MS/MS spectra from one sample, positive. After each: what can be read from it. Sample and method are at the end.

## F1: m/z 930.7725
m/z 277.218: 24 (C18H29O2+)
m/z 339.288: 13 (C21H39O3+)
m/z 489.364: 15
m/z 599.508: 25 (C39H67O4+)
m/z 601.520: 182 (C39H69O4+)
m/z 603.534: 39 (C39H71O4+)
m/z 613.486: 161 (C39H65O5+)
m/z 615.501: 118 (C39H67O5+)
m/z 617.516: 116 (C39H69O5+)
m/z 619.530: 22 (C39H71O5+)
m/z 629.481: 29 (C39H65O6+)
m/z 630.479: 13 (C38H64NO6+)
m/z 631.494: 157 (C39H67O6+)
m/z 633.508: 63 (C39H69O6+)
m/z 771.617: 60 (C48H83O7+ (C9H21NO lost))
m/z 877.734: 70 (C57H97O6+ (2 H2O + NH3 lost))
m/z 879.724: 35
m/z 895.740: 308 (C57H99O7+ (H2O + NH3 lost))
m/z 896.746: 12
m/z 912.745: 23
m/z 913.750: 233 (C57H101O8+ (NH3 lost))
m/z 930.772: 1000 (C57H104NO8+ (precursor))
Which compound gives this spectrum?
Tentative composition C57H104NO8+. RT 505 s.

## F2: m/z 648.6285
m/z 250.253: 60 (C17H32N+)
m/z 262.253: 545 (C18H32N+)
m/z 280.264: 101 (C18H34NO+)
m/z 363.288: 34
m/z 600.606: 39
m/z 612.608: 151 (C42H78NO+ (2 H2O lost))
m/z 630.617: 1000 (C42H80NO2+ (H2O lost))
m/z 648.628: 228 (C42H82NO3+ (precursor))
Which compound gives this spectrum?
Composition C42H82NO3+; not identified further. Class: Sphingolipids. RT 506 s.

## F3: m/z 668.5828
m/z 369.302: 289 (C22H41O4+)
m/z 381.299: 110 (C23H41O4+)
m/z 383.316: 165 (C23H43O4+)
m/z 395.317: 362 (C24H43O4+)
m/z 397.332: 167 (C24H45O4+)
m/z 409.333: 314 (C25H45O4+)
m/z 423.347: 118 (C26H47O4+)
m/z 425.362: 56 (C26H49O4+)
m/z 437.363: 33 (C27H49O4+)
m/z 451.380: 118 (C28H51O4+)
m/z 465.397: 34 (C29H53O4+)
m/z 479.409: 135 (C30H55O4+ (C10H23NO2 lost))
m/z 481.426: 58 (C30H57O4+ (C10H21NO2 lost))
m/z 493.427: 119 (C31H57O4+ (C9H21NO2 lost))
m/z 507.443: 36 (C32H59O4+ (C8H19NO2 lost))
m/z 521.459: 101 (C33H61O4+ (C7H17NO2 lost))
m/z 535.473: 118 (C34H63O4+ (C6H15NO2 lost))
m/z 549.489: 91 (C35H65O4+ (C5H13NO2 lost))
m/z 563.504: 492 (C36H67O4+ (C4H11NO2 lost))
m/z 633.575: 100
m/z 651.342: 58
m/z 668.583: 1000 (C40H78NO6+ (precursor))
What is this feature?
Composition C40H78NO6+; not identified further. Class: Glycerolipids. RT 506 s.

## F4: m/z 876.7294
m/z 277.216: 58 (C18H29O2+)
m/z 293.211: 75 (C18H29O3+)
m/z 545.457: 51 (C35H61O4+)
m/z 547.473: 413 (C35H63O4+)
m/z 549.488: 196 (C35H65O4+)
m/z 559.436: 66 (C35H59O5+)
m/z 561.452: 135 (C35H61O5+)
m/z 577.446: 96 (C35H61O6+)
m/z 587.467: 111 (C37H63O5+)
m/z 597.487: 79
m/z 603.462: 304 (C37H63O6+)
m/z 605.477: 125 (C37H65O6+)
m/z 613.484: 214
m/z 615.499: 45 (C39H67O5+)
m/z 631.494: 111 (C39H67O6+)
m/z 741.603: 44
m/z 823.681: 132 (C53H91O6+ (2 H2O + NH3 lost))
m/z 825.697: 382
m/z 841.691: 344 (C53H93O7+ (H2O + NH3 lost))
m/z 858.717: 108 (C53H96NO7+ (H2O lost))
m/z 859.704: 108 (C53H95O8+ (NH3 lost))
m/z 876.728: 1000 (C53H98NO8+ (precursor))
Annotation?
Composition C53H98NO8+; not identified further. Class: Glycerolipids. RT 508 s.

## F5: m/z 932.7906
m/z 279.233: 19 (C18H31O2+)
m/z 337.274: 15
m/z 339.295: 19
m/z 575.506: 16
m/z 597.491: 16
m/z 599.500: 49 (C39H67O4+)
m/z 601.518: 326 (C39H69O4+)
m/z 603.530: 55 (C39H71O4+)
m/z 613.483: 20
m/z 615.498: 346 (C39H67O5+)
m/z 616.495: 14
m/z 617.513: 300 (C39H69O5+)
m/z 619.530: 74 (C39H71O5+)
m/z 631.491: 40 (C39H67O6+)
m/z 633.507: 128 (C39H69O6+)
m/z 635.524: 58 (C39H71O6+)
m/z 659.521: 15
m/z 797.665: 14
m/z 879.742: 86 (C57H99O6+ (2 H2O + NH3 lost))
m/z 897.750: 427 (C57H101O7+ (H2O + NH3 lost))
m/z 915.762: 234 (C57H103O8+ (NH3 lost))
m/z 932.784: 1000 (C57H106NO8+ (precursor))
Identity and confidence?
Tentative composition C57H106NO8+. RT 510 s.

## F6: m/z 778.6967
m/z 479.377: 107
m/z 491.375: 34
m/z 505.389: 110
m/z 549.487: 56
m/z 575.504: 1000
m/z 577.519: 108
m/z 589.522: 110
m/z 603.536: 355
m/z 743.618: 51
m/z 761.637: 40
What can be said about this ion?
No confident match or formula. RT 511 s.

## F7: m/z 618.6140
m/z 236.237: 20 (C16H30N+)
m/z 238.255: 15 (C16H32N+)
m/z 250.254: 137 (C17H32N+)
m/z 252.268: 43 (C17H34N+)
m/z 264.268: 317 (C18H34N+)
m/z 268.257: 17
m/z 268.266: 13 (C17H34NO+)
m/z 279.231: 11
m/z 282.282: 31 (C18H36NO+)
m/z 361.273: 18
m/z 588.601: 14
m/z 600.604: 80 (C41H78NO+ (H2O lost))
m/z 618.618: 1000 (C41H80NO2+ (precursor))
Best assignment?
Composition C41H80NO2+; not identified further. RT 514 s.

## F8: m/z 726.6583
m/z 88.114: 369
m/z 235.096: 16
m/z 239.243: 14
m/z 453.349: 17
m/z 467.410: 204 (C29H55O4+)
m/z 495.440: 240 (C31H59O4+)
m/z 523.470: 175 (C33H63O4+)
m/z 549.476: 17
m/z 549.492: 27
m/z 551.509: 22 (C35H67O4+ (C9H21NO2 lost))
m/z 709.612: 16
m/z 726.655: 1000 (C44H88NO6+ (precursor))
What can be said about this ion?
The ion is best explained as C44H88NO6+. RT 514 s.

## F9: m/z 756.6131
m/z 293.227: 19 (C22H29+)
m/z 311.237: 31 (C22H31O+)
m/z 313.274: 26 (C19H37O3+)
m/z 409.335: 13
m/z 411.347: 364 (C25H47O4+)
m/z 459.347: 15 (C29H47O4+)
m/z 483.348: 109 (C31H47O4+)
m/z 533.462: 29 (C34H61O4+)
m/z 551.496: 30
m/z 565.519: 25 (C36H69O4+ (C11H13NO2 lost))
m/z 573.484: 56 (C37H65O4+ (C10H17NO2 lost))
m/z 575.509: 11
m/z 623.502: 91 (C41H67O4+ (C6H15NO2 lost))
m/z 739.586: 52 (C47H79O6+ (NH3 lost))
m/z 756.612: 1000 (C47H82NO6+ (precursor))
Which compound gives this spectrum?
Level 3: TG 44:6 | C47H78O6 | [M+NH4]+. RT 519 s.

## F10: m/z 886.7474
m/z 569.455: 52 (C37H61O4+)
m/z 571.472: 119 (C37H63O4+)
m/z 573.488: 187 (C37H65O4+)
m/z 575.503: 61 (C37H67O4+)
m/z 587.466: 59 (C37H63O5+)
m/z 589.483: 267 (C37H65O5+)
m/z 591.499: 62 (C37H67O5+)
m/z 595.473: 69
m/z 597.488: 70 (C39H65O4+)
m/z 599.504: 278 (C39H67O4+)
m/z 601.516: 72 (C39H69O4+)
m/z 615.495: 81 (C39H67O5+)
m/z 833.702: 44 (C55H93O5+ (2 H2O + NH3 lost))
m/z 851.713: 1000 (C55H95O6+ (H2O + NH3 lost))
m/z 869.721: 124 (C55H97O7+ (NH3 lost))
m/z 886.747: 743 (C55H100NO7+ (precursor))
Best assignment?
Tentative composition C55H100NO7+. RT 520 s.

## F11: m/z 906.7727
m/z 277.216: 34 (C18H29O2+)
m/z 467.374: 20 (C28H51O5+)
m/z 491.373: 34
m/z 493.389: 28 (C30H53O5+)
m/z 507.404: 35 (C31H55O5+)
m/z 533.421: 32 (C33H57O5+)
m/z 575.502: 100 (C37H67O4+)
m/z 577.519: 372 (C37H69O4+)
m/z 579.529: 19
m/z 587.468: 28
m/z 589.483: 197 (C37H65O5+)
m/z 591.495: 68 (C37H67O5+)
m/z 599.499: 20
m/z 607.491: 58 (C37H67O6+)
m/z 615.498: 352
m/z 633.508: 135 (C39H69O6+)
m/z 747.613: 71 (C46H83O7+ (C9H21NO lost))
m/z 853.726: 90 (C55H97O6+ (2 H2O + NH3 lost))
m/z 855.736: 155
m/z 871.737: 391 (C55H99O7+ (H2O + NH3 lost))
m/z 889.744: 130 (C55H101O8+ (NH3 lost))
m/z 906.771: 1000 (C55H104NO8+ (precursor))
What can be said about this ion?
Composition C55H104NO8+; not identified further. RT 520 s.

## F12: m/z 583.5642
m/z 257.245: 56 (C16H33O2+)
m/z 313.274: 729 (C19H37O3+)
m/z 341.314: 49
m/z 565.559: 1000 (C37H73O3+ (H2O lost))
m/z 583.569: 278 (C37H75O4+ (precursor))
Which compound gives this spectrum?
Composition C37H75O4+; not identified further. RT 521 s.

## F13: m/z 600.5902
m/z 313.275: 708 (C19H37O3+)
m/z 565.558: 1000 (C37H73O3+ (H2O + NH3 lost))
m/z 583.568: 429 (C37H75O4+ (NH3 lost))
m/z 600.596: 64 (C37H78NO4+ (precursor))
Identity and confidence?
C37H78NO4+; most likely C37H74O4 as [M+NH4]+. No structure assigned. RT 522 s.

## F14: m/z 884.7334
m/z 277.217: 15
m/z 563.464: 32 (C35H63O5+)
m/z 571.472: 69 (C37H63O4+)
m/z 573.487: 136 (C37H65O4+)
m/z 575.503: 17
m/z 585.451: 57 (C37H61O5+)
m/z 587.467: 488 (C37H63O5+)
m/z 589.482: 202 (C37H65O5+)
m/z 597.488: 90 (C39H65O4+)
m/z 599.503: 248 (C39H67O4+)
m/z 601.519: 31 (C39H69O4+)
m/z 611.467: 49 (C39H63O5+)
m/z 613.482: 153 (C39H65O5+)
m/z 615.496: 26 (C39H67O5+)
m/z 796.616: 79
m/z 849.690: 60 (C55H93O6+ (H2O + NH3 lost))
m/z 866.689: 55
m/z 867.705: 316 (C55H95O7+ (NH3 lost))
m/z 884.727: 1000 (C55H98NO7+ (precursor))
What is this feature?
C55H98NO7+; most likely C55H94O7 as [M+NH4]+. No structure assigned. RT 523 s.

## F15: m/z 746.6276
m/z 447.346: 39 (C28H47O4+)
m/z 449.364: 162 (C28H49O4+)
m/z 451.378: 99 (C28H51O4+)
m/z 473.349: 27
m/z 475.379: 55 (C30H51O4+)
m/z 477.394: 19 (C30H53O4+)
m/z 489.399: 30 (C31H53O4+)
m/z 501.388: 23
m/z 503.401: 33
m/z 521.458: 31 (C33H61O4+)
m/z 522.461: 101
m/z 523.464: 123
m/z 529.416: 28
m/z 531.445: 29 (C34H59O4+)
m/z 545.455: 43 (C35H61O4+)
m/z 559.471: 44 (C36H63O4+ (C10H21NO2 lost))
m/z 571.472: 55 (C37H63O4+ (C9H21NO2 lost))
m/z 573.487: 48 (C37H65O4+ (C9H19NO2 lost))
m/z 599.500: 99 (C39H67O4+ (C7H17NO2 lost))
m/z 711.596: 21 (C46H79O5+ (H2O + NH3 lost))
m/z 729.598: 94 (C46H81O6+ (NH3 lost))
m/z 746.627: 1000 (C46H84NO6+ (precursor))
Which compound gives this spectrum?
Composition C46H84NO6+; not identified further. Class: Glycerolipids. RT 524 s.

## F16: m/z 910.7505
m/z 573.490: 15 (C37H65O4+)
m/z 575.504: 15 (C37H67O4+)
m/z 577.518: 21 (C37H69O4+)
m/z 578.523: 22
m/z 579.528: 26
m/z 589.482: 28 (C37H65O5+)
m/z 593.510: 16 (C37H69O5+)
m/z 597.488: 231 (C39H65O4+)
m/z 599.503: 139 (C39H67O4+)
m/z 611.469: 29 (C39H63O5+)
m/z 613.483: 343 (C39H65O5+)
m/z 615.498: 272 (C39H67O5+)
m/z 617.511: 15 (C39H69O5+)
m/z 618.517: 27
m/z 619.521: 55
m/z 623.504: 16 (C41H67O4+)
m/z 821.625: 21
m/z 822.632: 105
m/z 875.733: 87
m/z 892.706: 67
m/z 893.723: 264 (C57H97O7+ (NH3 lost))
m/z 910.741: 1000 (C57H100NO7+ (precursor))
Best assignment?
Composition C57H100NO7+; not identified further. Class: Glycerolipids. RT 526 s.

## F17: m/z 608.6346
m/z 240.270: 15 (C16H34N+)
m/z 268.301: 290 (C18H38N+)
m/z 286.312: 37 (C18H40NO+)
m/z 309.281: 40 (C20H37O2+)
m/z 340.358: 106 (C22H46NO+)
m/z 573.498: 16
m/z 590.624: 350 (C40H80NO+ (H2O lost))
m/z 591.577: 14
m/z 591.608: 11
m/z 608.634: 1000 (C40H82NO2+ (precursor))
Which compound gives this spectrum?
C40H82NO2+; most likely C40H81NO2 as [M+H]+. No structure assigned. Class: Fatty Acyls. RT 526 s.
Ranked candidates for C40H81NO2 [M+H]+: N-[(2S,3R)-3-hydroxyoctadecan-2-yl]docosanamide, CCCCCCCCCCCCCCCCCCCCCC(=O)NC(C)C(O)CCCCCCCCCCCCCCC (0.30); CCCCCCCCCCCCCCCCCCCCCC(=O)NC(CO)CCCCCCCCCCCCCCCC (in silico) (0.05); other (0.65)

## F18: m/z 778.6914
m/z 88.114: 339
m/z 467.408: 44 (C29H55O4+)
m/z 505.388: 55
m/z 519.440: 105 (C33H59O4+)
m/z 521.456: 158 (C33H61O4+)
m/z 547.470: 220 (C35H63O4+)
m/z 549.486: 199 (C35H65O4+)
m/z 575.503: 1000 (C37H67O4+)
m/z 577.520: 127 (C37H69O4+)
m/z 761.626: 50
Annotation?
Composition C48H92NO6+; not identified further. Class: Glycerolipids. RT 528 s.

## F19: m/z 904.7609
m/z 277.217: 122 (C18H29O2+)
m/z 293.212: 77 (C18H29O3+)
m/z 571.473: 65 (C37H63O4+)
m/z 573.488: 151 (C37H65O4+)
m/z 575.504: 1000 (C37H67O4+)
m/z 577.519: 284 (C37H69O4+)
m/z 587.469: 150 (C37H63O5+)
m/z 589.483: 449 (C37H65O5+)
m/z 597.488: 271
m/z 605.479: 261 (C37H65O6+)
m/z 613.483: 862
m/z 615.498: 97 (C39H67O5+)
m/z 631.494: 385 (C39H67O6+)
m/z 729.603: 75 (C46H81O6+ (C9H21NO2 lost))
m/z 769.634: 148
m/z 835.719: 77
m/z 851.713: 362 (C55H95O6+ (2 H2O + NH3 lost))
m/z 853.727: 955
m/z 869.723: 775 (C55H97O7+ (H2O + NH3 lost))
m/z 886.749: 255 (C55H100NO7+ (H2O lost))
m/z 887.732: 100 (C55H99O8+ (NH3 lost))
m/z 904.759: 904 (C55H102NO8+ (precursor))
What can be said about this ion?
Composition C55H102NO8+; not identified further. Class: Glycerolipids. RT 530 s.

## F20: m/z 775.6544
m/z 59.064: 70
m/z 477.361: 25 (C29H49O5+)
m/z 478.388: 26 (C29H52NO4+)
m/z 493.387: 35 (C30H53O5+)
m/z 501.366: 27
m/z 502.367: 25
m/z 530.389: 14
m/z 547.475: 14 (C35H63O4+)
m/z 549.456: 14 (C34H61O5+)
m/z 549.492: 14 (C35H65O4+)
m/z 550.497: 21
m/z 575.505: 25
m/z 576.508: 110
m/z 577.513: 18
m/z 578.537: 15
m/z 604.533: 15 (C38H70NO4+ (C9H17NO2 lost))
m/z 740.662: 16
m/z 757.596: 17
m/z 757.718: 12
m/z 758.595: 12
m/z 758.606: 19
m/z 775.648: 1000 (C47H87N2O6+ (precursor))
What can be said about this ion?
Composition C47H87N2O6+; not identified further. This ion alone may not settle the call. RT 532 s.

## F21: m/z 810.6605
m/z 313.273: 66 (C19H37O3+)
m/z 489.393: 186 (C31H53O4+)
m/z 491.409: 60 (C31H55O4+)
m/z 493.422: 65 (C31H57O4+)
m/z 495.442: 376 (C31H59O4+)
m/z 513.395: 103 (C33H53O4+)
m/z 515.410: 151 (C33H55O4+)
m/z 517.424: 60 (C33H57O4+)
m/z 519.443: 112 (C33H59O4+)
m/z 523.473: 547 (C33H63O4+)
m/z 537.450: 1000 (C33H61O5+)
m/z 549.487: 205 (C35H65O4+)
m/z 551.504: 166 (C35H67O4+)
m/z 565.482: 775 (C35H65O5+)
m/z 577.520: 721 (C37H69O4+)
m/z 593.512: 221 (C37H69O5+)
m/z 595.475: 79 (C39H63O4+)
m/z 597.488: 67 (C39H65O4+)
m/z 599.499: 85 (C39H67O4+)
m/z 623.506: 66 (C41H67O4+ (C10H21NO2 lost))
m/z 793.635: 132 (C51H85O6+ (NH3 lost))
m/z 793.688: 190
What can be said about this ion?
Tentative composition C51H88NO6+. RT 532 s.

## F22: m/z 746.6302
m/z 161.131: 70 (C12H17+)
m/z 473.361: 363 (C30H49O4+)
m/z 501.393: 256 (C32H53O4+)
m/z 523.471: 1000 (C33H63O4+)
m/z 746.630: 932 (C46H84NO6+ (precursor))
What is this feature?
C46H84NO6+; most likely C46H80O6 as [M+NH4]+. No structure assigned. Class: Glycerolipids. RT 547 s.
Ranked candidates for C46H80O6 [M+NH4]+: CCCCCCCCCCCCCCCC(=O)OCC(COC(=O)CCCCCCCCCCCCC)OC(=O)C(C)c1ccc(CC(C)C)cc1 (in silico) (0.15); CCCCCCCCCCCCCCCC(=O)OCC(COC(=O)C(C)c1ccc(CC(C)C)cc1)OC(=O)CCCCCCCCCCCCC (in silico) (0.04); other (0.81)

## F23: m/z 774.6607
m/z 475.377: 50 (C30H51O4+)
m/z 477.394: 248 (C30H53O4+)
m/z 479.410: 97 (C30H55O4+)
m/z 489.394: 53 (C31H53O4+)
m/z 501.391: 37 (C32H53O4+)
m/z 503.407: 68 (C32H55O4+)
m/z 517.424: 28 (C33H57O4+)
m/z 519.440: 23 (C33H59O4+)
m/z 529.414: 26
m/z 545.454: 25 (C35H61O4+)
m/z 550.487: 95 (C34H64NO4+)
m/z 551.494: 98
m/z 559.472: 33 (C36H63O4+)
m/z 573.485: 102 (C37H65O4+)
m/z 575.503: 27 (C37H67O4+ (C11H21NO2 lost))
m/z 585.484: 25 (C38H65O4+ (C10H23NO2 lost))
m/z 587.504: 51 (C38H67O4+ (C10H21NO2 lost))
m/z 599.501: 141 (C39H67O4+ (C9H21NO2 lost))
m/z 601.516: 27 (C39H69O4+ (C9H19NO2 lost))
m/z 756.722: 40
m/z 757.633: 103 (C48H85O6+ (NH3 lost))
m/z 774.659: 1000 (C48H88NO6+ (precursor))
Identity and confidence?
Composition C48H88NO6+; not identified further. Class: Glycerolipids. RT 548 s.

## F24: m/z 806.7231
m/z 88.114: 134
m/z 521.457: 40 (C33H61O4+)
m/z 533.418: 38
m/z 547.471: 303 (C35H63O4+)
m/z 549.487: 162 (C35H65O4+)
m/z 575.503: 1000 (C37H67O4+)
m/z 577.518: 128 (C37H69O4+)
m/z 603.535: 91 (C39H71O4+)
m/z 789.659: 52
Annotation?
Composition C50H96NO6+; not identified further. Class: Glycerolipids. RT 548 s.

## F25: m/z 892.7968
m/z 263.238: 32
m/z 313.275: 36
m/z 573.488: 38
m/z 575.501: 713 (C37H67O4+)
m/z 577.517: 619 (C37H69O4+)
m/z 593.509: 53 (C37H69O5+)
m/z 601.517: 958
m/z 603.533: 429 (C39H71O4+)
m/z 619.524: 77 (C39H71O5+)
m/z 839.748: 134 (C55H99O5+ (2 H2O + NH3 lost))
m/z 857.755: 1000 (C55H101O6+ (H2O + NH3 lost))
m/z 875.767: 151 (C55H103O7+ (NH3 lost))
m/z 892.790: 239 (C55H106NO7+ (precursor))
Best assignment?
C55H106NO7+; most likely C55H102O7 as [M+NH4]+. No structure assigned. RT 555 s.

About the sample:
Species: Homo sapiens
Treatment: vehicle control (untreated)
Method: positive ion mode
Material: white adipose tissue
Dataset: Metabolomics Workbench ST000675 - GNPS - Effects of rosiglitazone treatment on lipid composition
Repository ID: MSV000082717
